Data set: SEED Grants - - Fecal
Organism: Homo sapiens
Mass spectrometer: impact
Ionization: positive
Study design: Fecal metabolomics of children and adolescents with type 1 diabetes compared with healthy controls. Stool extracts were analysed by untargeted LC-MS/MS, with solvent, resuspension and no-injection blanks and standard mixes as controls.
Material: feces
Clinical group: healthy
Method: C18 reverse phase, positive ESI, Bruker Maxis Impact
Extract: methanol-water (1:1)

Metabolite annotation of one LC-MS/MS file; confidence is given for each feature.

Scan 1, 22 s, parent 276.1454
strong (>30%): 212.129 [C11H18NO3+ (CH2O2 + H2O lost)] 230.140 [C11H20NO4+ (CH2O2 lost)]
medium (5-30%): 87.032 112.039 [C5H6NO2+] 128.108 [C7H14NO+] 156.982 161.068 174.993 193.004 258.136 [C12H20NO5+ (H2O lost)]
Call: The ion is C12H22NO6+. Class: Carboxylic acids and derivatives. (p = 1.00).
Chance of each structure for C12H23NO7 [M+H-H2O]+: 0.17 CC(C)CC(NCC(=O)C(O)C(O)C(O)CO)C(=O)O | 0.16 CC(C)CC(NC(C=O)C(O)C(O)C(O)CO)C(=O)O | 0.67 none of these

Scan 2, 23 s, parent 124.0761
strong (>30%): 83.037 124.076 [precursor]
medium (5-30%): 80.049 [C5H6N+ (C2H4O lost)] 81.057 94.065 [C6H8N+ (CH2O lost)] 96.082 [C6H10N+ (CO lost)] 106.064 [C7H8N+ (H2O lost)] 109.052 111.032
weak (<5%): 95.049 [C6H7O+ (CH3N lost)]
Call: Ion C7H10NO+, likely [M+H]+ of C7H9NO; structure open. Class: Pyridines and derivatives. (p = 0.97)

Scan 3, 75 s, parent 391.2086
strong (>30%): 230.139 [C11H20NO4+] 233.080 [C8H13N2O6+]
medium (5-30%): 194.117 [C11H16NO2+] 212.130 [C11H18NO3+] 216.124 [C10H18NO4+] 229.156 [C11H21N2O3+] 231.143 307.168 [C16H23N2O4+ (CH8O4 lost)] 355.188 [C17H27N2O6+ (2 H2O lost)] 373.196 [C17H29N2O7+ (H2O lost)]
Call: Ion C17H31N2O8+, likely [M+H]+ of C17H30N2O8; structure open. (p = 0.94).
Chance of each structure for C17H30N2O8 [M+H]+: 0.16 CC(C)CC(NCC(=O)C(O)C(O)C(O)CO)C(=O)N1CCCC1C(=O)O (in silico) | 0.84 none of these

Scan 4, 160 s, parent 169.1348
strong (>30%): 84.961 151.125 [C9H15N2+ (H2O lost)]
medium (5-30%): 91.053 [C7H7+ (C2H10N2O lost)] 94.054 95.061 [C5H7N2+ (C4H10O lost)] 95.086 [C7H11+ (C2H6N2O lost)] 102.971
weak (<5%): 81.068 96.082 [C6H10N+ (C3H7NO lost)] 149.011
Call: Ion C9H17N2O+, likely [M+H]+ of C9H16N2O; structure open. (p = 0.99).
Chance of each structure for C9H16N2O [M+H]+: 0.49 (2-pentyl-1H-imidazol-5-yl)methanol, CCCCCc1ncc(CO)[nH]1 | 0.08 (5-pentyl-1H-imidazol-2-yl)methanol, CCCCCc1cnc(CO)[nH]1 | 0.03 [2-(3-methylbutyl)-1H-imidazol-5-yl]methanol, CC(C)CCc1ncc(CO)[nH]1 | 0.40 none of these

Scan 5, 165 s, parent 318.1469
strong (>30%): 248.105 [C12H14N3O3+ (C4H6O lost)]
medium (5-30%): 178.088 [C10H12NO2+] 233.081 [C13H13O4+ (C3H7N3 lost)] 249.108 318.148 [precursor]
weak (<5%): 137.060 [C8H9O2+] 146.061 [C9H8NO+] 149.062 [C9H9O2+] 150.065 [C7H8N3O+] 300.137
Call: Ion C16H20N3O4+, likely [M+H]+ of C16H19N3O4; structure open. (p = 0.97)

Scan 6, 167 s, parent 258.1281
strong (>30%): 184.054 [C9H11ClNO+ (C4H10O lost)]
medium (5-30%): 131.050 [C9H7O+] 132.058 [C6H11ClN+] 148.077 149.086 167.028 169.028 186.050 234.954 252.961
Call: Ion C13H21ClNO2+, likely [M+H]+ of C13H20ClNO2; structure open. (p = 0.97).
Chance of each structure for C13H20ClNO2 [M+H]+: 0.21 CC(NC(C)(C)C)C(O)c1ccc(O)c(Cl)c1 | 0.79 none of these

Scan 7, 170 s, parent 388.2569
strong (>30%): 89.061 [C4H9O2+] 133.087 [C6H13O3+]
medium (5-30%): 134.091 177.115 371.229 [C16H35O9+ (NH3 lost)]
weak (<5%): 107.071 178.116 223.033 241.033 327.204
Call: The ion is C16H38NO9+. Class: Organooxygen compounds. (p = 1.00)

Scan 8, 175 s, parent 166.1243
strong (>30%): 107.074 109.053 166.124 [precursor]
medium (5-30%): 80.050 [C5H6N+ (C5H10O lost)] 81.058 84.961 105.046 108.073 122.062 [C7H8NO+ (C3H8 lost)] 164.146
Call: The ion is C10H16NO+. (p = 0.99)

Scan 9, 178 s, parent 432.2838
strong (>30%): 89.061 [C4H9O2+] 133.087 [C6H13O3+] 177.114 [C8H17O4+]
medium (5-30%): 134.091 213.044 231.056 249.066 355.138 415.258 [C18H39O10+ (NH3 lost)] 416.259
Call: The ion is C18H42NO10+. Class: Organooxygen compounds. (p = 1.00)

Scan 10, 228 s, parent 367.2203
strong (>30%): 251.133 367.220 [precursor]
medium (5-30%): 247.093 252.138 293.146 [C19H18FN2+ (C4H10O lost)] 309.176 [C20H22FN2+ (C3H6O lost)] 349.209 [C23H26FN2+ (H2O lost)] 350.214 365.155 365.205
Call: Formula only (level 4): C23H27FN2O, [M+H]+.

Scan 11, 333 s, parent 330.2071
strong (>30%): 149.061 [C9H9O2+] 330.208 [precursor]
medium (5-30%): 81.071 [C6H9+] 95.088 105.035 [C7H5O+] 109.105 133.104
weak (<5%): 107.085 [C8H11+] 135.117 [C10H15+] 328.256
Call: The ion is C20H28NO3+. (p = 0.94)

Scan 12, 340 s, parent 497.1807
strong (>30%): 497.181 [precursor]
medium (5-30%): 233.080 277.070 381.097 [C19H18NaO7+] 382.100
weak (<5%): 129.053 234.085 261.111 278.073 375.143
Call: Ion C25H30NaO9+, likely [M+Na]+ of C25H30O9; structure open. Class: Benzene and substituted derivatives. (p = 0.91)

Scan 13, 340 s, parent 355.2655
strong (>30%): 145.103 [C11H13+] 309.260 [C23H33+ (CH2O2 lost)] 355.269
medium (5-30%): 133.104 149.134 [C11H17+] 159.118 [C12H15+] 199.150 [C15H19+] 213.166 [C16H21+] 310.262 353.223
Call: The ion is C24H35O2+. Class: Steroids and steroid derivatives. May be an in-source fragment. (p = 1.00)

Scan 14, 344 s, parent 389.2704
strong (>30%): 145.102 [C11H13+] 147.118 [C11H15+] 325.254 [C23H33O+ (CH2O2 + H2O lost)]
medium (5-30%): 197.134 [C15H17+] 213.166 [C16H21+] 307.243 [C23H31+ (CH6O4 lost)] 326.257 335.237 [C24H31O+ (3 H2O lost)] 353.250 [C24H33O2+ (2 H2O lost)] 371.261 [C24H35O3+ (H2O lost)]
Call: The ion is C24H37O4+. Class: Steroids and steroid derivatives. (p = 1.00)
